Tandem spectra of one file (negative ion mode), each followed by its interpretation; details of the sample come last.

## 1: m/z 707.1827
- abundant (over 30%): 555.1713 [C25H31O14-], 271.0458 [C11H11O8-], 211.0241 [C9H7O6-], 169.0133, 125.0233
- less abundant (10 to 30%): 556.1746, 331.0673 [C13H15O10-], 168.0056 [C7H4O5-•], 59.0125
- low abundance (up to 10%): 281.1403 [C15H21O5-], 272.0493, 96.9590, 71.0125
Annotation: The ion is C32H35O18-. Confidence 0.98. Collision energy 27.5.

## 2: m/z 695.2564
- abundant (over 30%): 417.1556 [C22H25O8-], 181.0500 [C9H9O4-], 166.0264 [C8H6O4-•]
- less abundant (10 to 30%): 653.2448 [C31H41O15- (loss of C2H2O)], 635.2345 [C31H39O14- (loss of C2H4O2)], 402.1326 [C21H22O8-•], 387.1048, 205.0503 [C11H9O4-], 151.0028, 137.0236 [C7H5O3-], 113.0234, 85.0282, 71.0126, 59.0126
Annotation: The ion is C33H43O16-. Confidence 0.94. Collision energy 27.5.

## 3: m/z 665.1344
- abundant (over 30%): 621.1461 [C28H29O16- (loss of CO2)], 284.0327 [C15H8O6-•], 255.0298, 227.0347 [C13H7O4-]
- less abundant (10 to 30%): 285.0395
- low abundance (up to 10%): 622.1498, 517.1924, 256.0353, 113.0234, 75.0074, 59.0125
Annotation: C29H29O18-; most likely C29H30O18 as [M-H]-. No structure assigned. Likely class: Flavonoids. Confidence 0.98. Collision energy 27.5.

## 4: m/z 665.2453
- abundant (over 30%): 387.1448 [C21H23O7-], 181.0499 [C9H9O4-], 166.0263 [C8H6O4-•], 151.0392 [C8H7O3-], 136.0156
- less abundant (10 to 30%): 623.2339 [C30H39O14- (loss of C2H2O)], 605.2234 [C30H37O13- (loss of C2H4O2)], 388.1486, 372.1202, 357.0974 [C19H17O7-], 151.0030, 137.0235, 125.0233, 59.0125
Annotation: The ion is C32H41O15-. Likely class: Lignan glycosides. Confidence 1.00. Collision energy 27.5.

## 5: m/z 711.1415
- abundant (over 30%): 505.0995 [C23H21O13-], 301.0353 [C15H9O7-], 300.0275 [C15H8O7-•], 271.0248
- less abundant (10 to 30%): 667.1553, 463.0886 [C21H19O12-], 255.0295, 178.9979, 152.0108 [C7H4O4-•], 151.0028
- low abundance (up to 10%): 506.1006, 243.0304 [C13H7O5-], 125.0234, 108.0207
Annotation: C30H31O20-; most likely C30H32O20 as [M-H]-. No structure assigned. Likely class: Flavonoids. Confidence 0.97. Collision energy 27.5.
Structure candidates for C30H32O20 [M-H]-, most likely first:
- 12% O=C(O)CC(=O)OCC1OC(Oc2c(-c3ccc(OC4OC(CO)C(O)C(O)C4O)c(O)c3)oc3cc(O)cc(O)c3c2=O)C(O)C(O)C1O
- 6% O=C(O)CC(=O)OCC1OC(Oc2cc(-c3oc4cc(O)cc(O)c4c(=O)c3OC3OC(CO)C(O)C(O)C3O)ccc2O)C(O)C(O)C1O (in silico)
- 82% not listed

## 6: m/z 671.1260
- abundant (over 30%): 495.0935 [C25H19O11-], 477.0807, 301.0353 [C15H9O7-], 151.0028
- less abundant (10 to 30%): 385.0564 [C19H13O9-], 178.9979, 121.0286, 109.0284, 107.0127
- low abundance (up to 10%): 353.0306, 313.0353 [C16H9O7-], 113.0234, 85.0283, 71.0126
Annotation: C31H27O17-; most likely C31H28O17 as [M-H]-. No structure assigned. Confidence 0.99. Collision energy 27.5.

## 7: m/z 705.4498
- abundant (over 30%): 277.2172 [C18H29O2-]
- less abundant (10 to 30%): 78.9578
- low abundance (up to 10%): 705.4504 [C40H66O8P- precursor], 278.2206, 110.9842
Annotation: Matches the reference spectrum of *OCC(COP(=O)(O)OC)O* with * = 2 chains, 36:6 in total: C40H67O8P, ion [M-H]-. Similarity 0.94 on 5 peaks. Collision energy 27.5.

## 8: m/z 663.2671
- abundant (over 30%): 663.2670 [C34H39N4O10- precursor], 631.2400 [C33H35N4O9- (loss of CH4O)], 587.2509 [C32H35N4O7- (loss of C2H4O3)], 319.1297 [C16H19N2O5-]
- less abundant (10 to 30%): 632.2449, 588.2530, 569.2399, 545.2412, 320.1324, 301.1187 [C16H17N2O4-], 229.0980 [C13H13N2O2-], 201.1025 [C12H13N2O-], 122.0600 [C5H6N4-•], 59.0125
Annotation: C34H39N4O10-; most likely C34H40N4O10 as [M-H]-. No structure assigned. Confidence 0.93. Collision energy 27.5.

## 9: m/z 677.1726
- abundant (over 30%): 297.0766 [C17H13O5-], 282.0533 [C16H10O5-•]
- less abundant (10 to 30%): 254.0582 [C15H10O4-•], 239.0346
- low abundance (up to 10%): 633.1818 [C30H33O15- (loss of CO2)], 405.0822 [C19H17O10-], 298.0801, 283.0584, 267.0301, 257.0818 [C15H13O4-], 125.0230, 71.0126, 59.0125
Annotation: C31H33O17-; most likely C31H34O17 as [M-H]-. No structure assigned. Confidence 0.93. Collision energy 27.5.

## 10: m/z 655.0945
- abundant (over 30%): 479.0614 [C24H15O11-], 419.0407, 269.0091
- less abundant (10 to 30%): 420.0443, 357.0251 [C17H9O9-], 329.0296 [C16H9O8-], 243.0298 [C13H7O5-]
- low abundance (up to 10%): 480.0638, 391.0467 [C21H11O8-], 373.0341, 285.0403 [C15H9O6-], 270.0135, 225.0189, 121.0286
Annotation: C30H23O17-; most likely C30H24O17 as [M-H]-. No structure assigned. Confidence 0.98. Collision energy 27.5.

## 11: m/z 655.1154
- abundant (over 30%): 479.0829 [C21H19O13-], 317.0300 [C15H9O8-]
- less abundant (10 to 30%): 461.0728 [C21H17O12-], 151.0029
- low abundance (up to 10%): 655.1144 [C27H27O19- precursor], 480.0869, 318.0338, 316.0222, 299.0199, 271.0244, 193.0347 [C6H9O7-], 166.9974, 139.0025, 137.0236 [C7H5O3-]
Annotation: C27H27O19-; most likely C27H28O19 as [M-H]-. No structure assigned. Confidence 0.96. Collision energy 27.5.

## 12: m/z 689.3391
- abundant (over 30%): 397.1351 [C15H25O12-], 291.1967 [C18H27O3-]
- less abundant (10 to 30%): 415.1459 [C15H27O13-], 209.1177 [C12H17O3-], 101.0233, 89.0232, 71.0125, 59.0126
- low abundance (up to 10%): 292.2005, 235.0820 [C9H15O7-], 125.0235 [C6H5O3-], 119.0340, 113.0232, 111.0804
Annotation: The ion is C33H53O15-. Likely class: Fatty Acyls. Confidence 0.96. Collision energy 27.5.

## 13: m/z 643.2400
- abundant (over 30%): 595.2184 [C32H35O11- (loss of CH4O2)], 225.0763 [C11H13O5-], 195.0656 [C10H11O4-], 180.0420 [C9H8O4-•], 165.0185 [C8H5O4-]
- less abundant (10 to 30%): 417.1559 [C22H25O8-], 319.2277 [C20H31O3-], 181.0497 [C9H9O4-], 179.0342 [C9H7O4-], 166.0262, 137.0234, 96.9589
- low abundance (up to 10%): 387.1467, 210.0531
Annotation: The ion is C33H39O13-. Likely class: Furanoid lignans. Confidence 0.99. Collision energy 27.5.

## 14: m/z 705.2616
- abundant (over 30%): 643.2610 [C30H34F3N8O5- (loss of CH2O3)], 174.0163, 156.0056
- less abundant (10 to 30%): 644.2655, 128.0106 [C3H2N3O3-], 113.9948, 111.0076 [C3HN3O2-•], 71.0126
- low abundance (up to 10%): 705.2625 [C31H36F3N8O8- precursor], 113.0234, 100.0154, 99.0074, 85.0283, 59.0126
Annotation: Formula C31H37F3N8O8 ([M-H]-), rings plus double bonds: 16. No structure assigned. Collision energy 27.5.

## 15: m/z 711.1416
- abundant (over 30%): 667.1516 [C29H31O18- (loss of CO2)], 301.0350 [C15H9O7-], 299.0196, 271.0247
- less abundant (10 to 30%): 668.1548, 505.0990 [C23H21O13-], 463.0871 [C21H19O12-], 462.0801 [C21H18O12-•], 300.0258
- low abundance (up to 10%): 272.0287, 243.0295 [C13H7O5-], 199.0395 [C12H7O3-], 151.0028
Annotation: quercetin 3-O-(6''-malonyl-glucoside) 7-O-glucoside, O=C(O)CC(=O)OCC1OC(Oc2c(-c3ccc(O)c(O)c3)oc3cc(OC4OC(CO)C(O)C(O)C4O)cc(O)c3c2=O)C(O)C(O)C1O or a close isomer (C30H32O20, [M-H]-). Likely class: Flavonoids. Confidence 0.98. Collision energy 27.5.
Structure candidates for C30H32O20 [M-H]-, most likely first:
- 16% quercetin 3-O-(6''-malonyl-glucoside) 7-O-glucoside, O=C(O)CC(=O)OCC1OC(Oc2c(-c3ccc(O)c(O)c3)oc3cc(OC4OC(CO)C(O)C(O)C4O)cc(O)c3c2=O)C(O)C(O)C1O
- 8% O=C(O)CC(=O)OCC1OC(Oc2c(-c3ccc(OC4OC(CO)C(O)C(O)C4O)c(O)c3)oc3cc(O)cc(O)c3c2=O)C(O)C(O)C1O
- 76% not listed

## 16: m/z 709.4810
- abundant (over 30%): 279.2328 [C18H31O2-]
- low abundance (up to 10%): 709.4819 [C40H70O8P- precursor], 447.2521 [C22H40O7P-], 280.2362, 110.9841, 78.9577
Annotation: C40H70O8P-; most likely C40H71O8P as [M-H]-. No structure assigned. Likely class: Glycerophospholipids. Confidence 0.99. Collision energy 27.5.
Structure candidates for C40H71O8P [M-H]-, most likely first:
- 25% CCC=CCC=CCC=CCCCCCCCC(=O)OC(COC(=O)CCCCCCCC=CCCCCCCCC)COP(=O)(O)OC
- 7% CCC=CCC=CCC=CCCCCCCCCCC(=O)OC(COC(=O)CCCCCCCC=CCCCCCC)COP(=O)(O)OC
- 6% CCCCC=CCC=CCCCCCCCC(=O)OCC(COP(=O)(O)OCC)OC(=O)CCCCCCCC=CCC=CCCCCC
- 4% CCCC=CCC=CCCCCCCCC(=O)OCC(COP(=O)(O)OCCC)OC(=O)CCCCCCCC=CCC=CCCCCC
- 58% not listed

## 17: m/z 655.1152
- abundant (over 30%): 317.0300 [C15H9O8-], 151.0027
- less abundant (10 to 30%): 655.1161 [C27H27O19- precursor], 493.0625 [C21H17O14-], 479.0829 [C21H19O13-], 178.9978, 137.0234
- low abundance (up to 10%): 318.0332, 316.0222, 169.0135 [C7H5O5-], 109.0284, 107.0127
Annotation: C27H27O19-; most likely C27H28O19 as [M-H]-. No structure assigned. Likely class: Flavonoids. Confidence 1.00. Collision energy 27.5.

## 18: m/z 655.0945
- abundant (over 30%): 419.0411, 269.0092
- less abundant (10 to 30%): 479.0619 [C24H15O11-], 357.0251 [C17H9O9-], 329.0303 [C16H9O8-], 243.0299 [C13H7O5-]
- low abundance (up to 10%): 655.0944 [C30H23O17- precursor], 420.0445, 391.0453 [C21H11O8-], 375.0502 [C21H11O7-], 285.0404 [C15H9O6-], 270.0132, 225.0187, 121.0285
Annotation: C30H23O17-; most likely C30H24O17 as [M-H]-. No structure assigned. Confidence 0.98. Collision energy 27.5.

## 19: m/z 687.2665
- abundant (over 30%): 195.0657 [C10H11O4-], 165.0549 [C9H9O3-], 150.0314 [C8H6O3-•]
- less abundant (10 to 30%): 417.1556 [C22H25O8-], 387.1453 [C21H23O7-], 181.0499 [C9H9O4-], 166.0263 [C8H6O4-•], 151.0393 [C8H7O3-], 149.0235 [C8H5O3-], 136.0156, 122.0363
- low abundance (up to 10%): 491.1924 [C25H31O10-], 180.0424, 137.0236 [C7H5O3-]
Annotation: C35H43O14-; most likely C35H44O14 as [M-H]-. No structure assigned. Confidence 0.93. Collision energy 27.5.

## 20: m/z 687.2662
- abundant (over 30%): 565.2078 [C31H33O10-], 195.0657 [C10H11O4-], 165.0549 [C9H9O3-], 150.0314 [C8H6O3-•], 149.0235 [C8H5O3-]
- less abundant (10 to 30%): 639.2448 [C34H39O12- (loss of CH4O2)], 491.1924 [C25H31O10-], 417.1553 [C22H25O8-], 181.0498 [C9H9O4-], 122.0363
- low abundance (up to 10%): 566.2120, 166.0263, 137.0235 [C7H5O3-], 121.0286
Annotation: C35H43O14-; most likely C35H44O14 as [M-H]-. No structure assigned. Confidence 0.94. Collision energy 27.5.

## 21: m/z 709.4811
- abundant (over 30%): 279.2328 [C18H31O2-]
- low abundance (up to 10%): 709.4776 [C40H70O8P- precursor], 447.2522 [C22H40O7P-], 280.2358, 110.9843, 78.9579
Annotation: C40H70O8P-; most likely C40H71O8P as [M-H]-. No structure assigned. Confidence 0.99. Collision energy 27.5.
Structure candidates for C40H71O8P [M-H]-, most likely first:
- 25% CCC=CCC=CCC=CCCCCCCCC(=O)OC(COC(=O)CCCCCCCC=CCCCCCCCC)COP(=O)(O)OC
- 7% CCC=CCC=CCC=CCCCCCCCCCC(=O)OC(COC(=O)CCCCCCCC=CCCCCCC)COP(=O)(O)OC
- 6% CCCCC=CCC=CCCCCCCCC(=O)OCC(COP(=O)(O)OCC)OC(=O)CCCCCCCC=CCC=CCCCCC
- 4% CCCC=CCC=CCCCCCCCC(=O)OCC(COP(=O)(O)OCCC)OC(=O)CCCCCCCC=CCC=CCCCCC
- 58% not listed

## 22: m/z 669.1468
- abundant (over 30%): 669.1454 [C32H29O16- precursor], 463.0880 [C21H19O12-], 301.0351 [C15H9O7-], 300.0274 [C15H8O7-•], 271.0248, 255.0296
- less abundant (10 to 30%): 243.0297 [C13H7O5-], 151.0027, 59.0125
- low abundance (up to 10%): 493.1165, 369.0617 [C19H13O8-], 178.9978, 85.0283, 71.0126
Annotation: C32H29O16-; most likely C32H30O16 as [M-H]-. No structure assigned. Likely class: Flavonoids. Confidence 0.99. Collision energy 27.5.
Structure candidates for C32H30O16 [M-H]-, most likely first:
- 49% COc1cc(C=CC(=O)OCC2OC(Oc3c(-c4ccc(O)c(O)c4)oc4cc(O)cc(O)c4c3=O)C(O)C(O)C2O)cc(OC)c1O
- 4% COc1cc(C=CC(=O)OC2C(Oc3c(-c4ccc(O)c(O)c4)oc4cc(O)cc(O)c4c3=O)OC(CO)C(O)C2O)cc(OC)c1O
- 47% not listed

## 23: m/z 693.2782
- abundant (over 30%): 675.2668 [C35H39N4O10- (loss of H2O)], 661.2513 [C34H37N4O10- (loss of CH4O)], 643.2408 [C34H35N4O9- (loss of CH6O2)], 371.1252 [C19H19N2O6-], 303.1349 [C16H19N2O4-], 296.1156, 295.1089 [C17H15N2O3-], 281.0929 [C16H13N2O3-]
- less abundant (10 to 30%): 601.2298 [C32H33N4O8- (loss of C3H8O3)], 339.0983 [C18H15N2O5-], 327.1358 [C18H19N2O4-], 297.1248 [C17H17N2O3-], 280.0852 [C16H12N2O3-•], 253.0977 [C15H13N2O2-]
Annotation: The ion is C35H41N4O11-. Confidence 0.91. Collision energy 27.5.

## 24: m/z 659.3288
- abundant (over 30%): 335.2226 [C20H31O4-]
- less abundant (10 to 30%): 336.2261
- low abundance (up to 10%): 119.0339, 101.0232, 59.0125
Annotation: C32H51O14-; most likely C32H52O14 as [M-H]-. No structure assigned. Likely class: Prenol lipids. Confidence 0.93. Collision energy 27.5.

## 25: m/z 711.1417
- abundant (over 30%): 667.1518 [C29H31O18- (loss of CO2)], 301.0358 [C15H9O7-], 299.0198, 271.0251
- less abundant (10 to 30%): 668.1555, 505.0998 [C23H21O13-], 504.0917 [C23H20O13-•], 463.0878 [C21H19O12-], 300.0261
- low abundance (up to 10%): 243.0296 [C13H7O5-], 151.0027, 125.0235 [C6H5O3-], 109.0286 [C6H5O2-], 85.0284
Annotation: quercetin 3-O-(6''-malonyl-glucoside) 7-O-glucoside, O=C(O)CC(=O)OCC1OC(Oc2c(-c3ccc(O)c(O)c3)oc3cc(OC4OC(CO)C(O)C(O)C4O)cc(O)c3c2=O)C(O)C(O)C1O or a close isomer (C30H32O20, [M-H]-). Likely class: Flavonoids. Confidence 0.96. Collision energy 27.5.
Structure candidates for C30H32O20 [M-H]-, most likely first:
- 16% quercetin 3-O-(6''-malonyl-glucoside) 7-O-glucoside, O=C(O)CC(=O)OCC1OC(Oc2c(-c3ccc(O)c(O)c3)oc3cc(OC4OC(CO)C(O)C(O)C4O)cc(O)c3c2=O)C(O)C(O)C1O
- 8% O=C(O)CC(=O)OCC1OC(Oc2c(-c3ccc(OC4OC(CO)C(O)C(O)C4O)c(O)c3)oc3cc(O)cc(O)c3c2=O)C(O)C(O)C1O
- 76% not listed

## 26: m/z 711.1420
- abundant (over 30%): 505.0991 [C23H21O13-], 301.0353 [C15H9O7-], 300.0276 [C15H8O7-•], 271.0248
- less abundant (10 to 30%): 667.1509 [C29H31O18- (loss of CO2)], 463.0880 [C21H19O12-], 255.0296, 178.9980, 152.0107 [C7H4O4-•], 151.0029, 108.0207
- low abundance (up to 10%): 506.1061, 243.0305 [C13H7O5-], 107.0125
Annotation: C30H31O20-; most likely C30H32O20 as [M-H]-. No structure assigned. Likely class: Flavonoids. Confidence 0.97. Collision energy 27.5.
Structure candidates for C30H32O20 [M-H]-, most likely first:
- 12% O=C(O)CC(=O)OCC1OC(Oc2c(-c3ccc(OC4OC(CO)C(O)C(O)C4O)c(O)c3)oc3cc(O)cc(O)c3c2=O)C(O)C(O)C1O
- 6% O=C(O)CC(=O)OCC1OC(Oc2cc(-c3oc4cc(O)cc(O)c4c(=O)c3OC3OC(CO)C(O)C(O)C3O)ccc2O)C(O)C(O)C1O (in silico)
- 82% not listed

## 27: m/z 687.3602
- abundant (over 30%): 223.1335 [C13H19O3-], 209.1177 [C12H17O3-], 201.1126 [C10H17O4-]
- less abundant (10 to 30%): 459.2257, 253.0931 [C9H17O8-], 227.1287 [C12H19O4-], 171.1021 [C9H15O3-], 71.0126, 59.0125
- low abundance (up to 10%): 235.0818 [C9H15O7-], 205.1234 [C13H17O2-], 195.1388 [C12H19O2-], 101.0233, 89.0232
Annotation: The ion is C34H55O14-. Confidence 0.92. Collision energy 27.5.

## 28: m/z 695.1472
- abundant (over 30%): 651.1568 [C29H31O17- (loss of CO2)], 489.1041 [C23H21O12-], 285.0405 [C15H9O6-], 283.0248, 255.0298
- less abundant (10 to 30%): 447.0927 [C21H19O11-], 446.0851 [C21H18O11-•], 413.1451 [C19H25O10-], 284.0314, 251.0928 [C13H15O5-], 227.0347 [C13H7O4-]
- low abundance (up to 10%): 652.1623, 286.0444, 125.0232
Annotation: C30H31O19-; most likely C30H32O19 as [M-H]-. No structure assigned. Likely class: Flavonoids. Confidence 0.98. Collision energy 27.5.
Structure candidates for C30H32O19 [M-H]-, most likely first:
- 30% Kaempferol 3-(6''-malonylglucoside)-7-glucoside, O=C(O)CC(=O)OCC1OC(Oc2c(-c3ccc(O)cc3)oc3cc(OC4OC(CO)C(O)C(O)C4O)cc(O)c3c2=O)C(O)C(O)C1O
- 4% O=C(O)CC(=O)OCC1OC(Oc2cc(O)c3c(=O)c(OC4OC(CO)C(O)C(O)C4O)c(-c4ccc(O)cc4)oc3c2)C(O)C(O)C1O (in silico)
- 66% not listed

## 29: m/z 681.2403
- abundant (over 30%): 315.1238 [C18H19O5-]
- less abundant (10 to 30%): 300.1002 [C17H16O5-•], 285.0768 [C16H13O5-], 269.0818 [C16H13O4-]
- low abundance (up to 10%): 477.1766 [C24H29O10-], 459.1661 [C24H27O9-], 316.1270, 270.0532, 164.0470, 163.0392 [C9H7O3-], 149.0235 [C8H5O3-], 125.0233
Annotation: C32H41O16-; most likely C32H42O16 as [M-H]-. No structure assigned. Confidence 0.99. Collision energy 27.5.
Structure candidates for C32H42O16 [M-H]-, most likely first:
- 16% COc1ccc(C2CC(O)c3c(c(C)c(OC4OC(CO)C(O)C(O)C4O)c(C)c3OC3OC(COC(C)=O)C(O)C(O)C3O)O2)cc1
- 84% not listed

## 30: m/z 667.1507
- abundant (over 30%): 667.1514 [C29H31O18- precursor], 301.0352 [C15H9O7-], 299.0197, 271.0248
- less abundant (10 to 30%): 505.0990 [C23H21O13-], 463.0877 [C21H19O12-], 462.0802, 300.0255
- low abundance (up to 10%): 272.0285, 243.0294, 169.0136, 151.0029, 125.0234
Annotation: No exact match. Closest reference: 3-Glu-7-Rha Quercetin (NMR), CC1OC(Oc2cc(O)c3c(=O)c(OC4OC(CO)C(O)C(O)C4O)c(-c4ccc(O)c(O)c4)oc3c2)C(O)C(O)C1O ([M-H]- 609.1461), shifted by +58.0055 (+C2H2O2). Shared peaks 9, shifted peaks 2. That gives C29H32O18 ([M-H]-). The scaffold is a hypothesis. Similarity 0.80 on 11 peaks. Collision energy 27.5.

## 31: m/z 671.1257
- abundant (over 30%): 495.0934 [C25H19O11-], 301.0353 [C15H9O7-]
- less abundant (10 to 30%): 477.0710, 327.0510 [C17H11O7-], 151.0027
- low abundance (up to 10%): 373.0565 [C18H13O9-], 302.0387, 259.0608 [C14H11O5-], 217.0509 [C12H9O4-], 178.9979, 177.0186 [C9H5O4-], 134.0363, 121.0284, 107.0128
Annotation: The ion is C31H27O17-. Likely class: Flavonoids. Confidence 0.97. Collision energy 27.5.

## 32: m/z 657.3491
- abundant (over 30%): 657.3491 [C33H53O13- precursor], 211.1335 [C12H19O3-], 183.1384 [C11H19O2-]
- less abundant (10 to 30%): 209.1178 [C12H17O3-]
- low abundance (up to 10%): 463.2200 [C21H35O11-], 253.0925 [C9H17O8-], 227.1284 [C12H19O4-], 212.1367, 184.1416, 165.1276 [C11H17O-], 101.0232, 89.0233, 71.0125, 59.0126
Annotation: C33H53O13-; most likely C33H54O13 as [M-H]-. No structure assigned. Confidence 0.96. Collision energy 27.5.

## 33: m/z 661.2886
- abundant (over 30%): 661.2791, 629.2626 [C34H37N4O8- (loss of CH4O)], 597.2357 [C33H33N4O7- (loss of C2H8O2)], 553.2464 [C32H33N4O5-], 538.2194 [C28H32N3O8-], 506.1931 [C27H28N3O7-], 351.0981 [C19H15N2O5-], 307.1088 [C18H15N2O3-], 285.1246 [C16H17N2O3-], 122.0601 [C5H6N4-•]
- less abundant (10 to 30%): 535.2352, 308.1162 [C18H16N2O3-•], 239.1186 [C15H15N2O-], 213.1033 [C13H13N2O-]
Annotation: C35H41N4O9-; most likely C35H42N4O9 as [M-H]-. No structure assigned. Confidence 0.93. Collision energy 27.5.

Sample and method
Study organism: Indigofera bungeana
MS platform: Q Exactive
Project: Reference metabolome of Indigofera bungeana, several tissues, redundant spectra removed
